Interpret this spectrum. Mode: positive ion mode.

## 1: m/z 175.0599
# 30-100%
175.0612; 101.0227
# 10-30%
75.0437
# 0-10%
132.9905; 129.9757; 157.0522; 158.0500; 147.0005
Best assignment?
Composition C7H11O5+; not identified further. Confidence 0.95. tR 43 s.
Assigned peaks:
  175.0612 C7H11O5+ precursor
  101.0227 C4H5O3+ loss of C3H6O2
  75.0437 C3H7O2+
Ranked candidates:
  0.05 4-oxo-4-(2-oxopropoxy)butanoic acid, CC(=O)COC(=O)CCC(=O)O as [M+H]+
  0.04 4-(2,3-dihydroxypropoxy)-4-oxobutanoic acid, O=C(O)CCC(=O)OCC(O)CO as [M+H-H2O]+
  0.04 4-(3,3-dihydroxypropoxy)-4-oxobutanoic acid, O=C(O)CCC(=O)OCCC(O)O as [M+H-H2O]+
  0.87 none of these

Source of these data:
Organism or sample type: Homo sapiens
Instrument: maXis
Study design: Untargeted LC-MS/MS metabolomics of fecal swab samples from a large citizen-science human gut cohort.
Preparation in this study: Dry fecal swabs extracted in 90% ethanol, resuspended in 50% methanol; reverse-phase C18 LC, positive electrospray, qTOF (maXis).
Material: feces
Clinical group: unhealthy (not otherwise specified)
Extract: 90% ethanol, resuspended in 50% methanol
Study: AmericanGut3K dataset
Tags: Fecal
Accession: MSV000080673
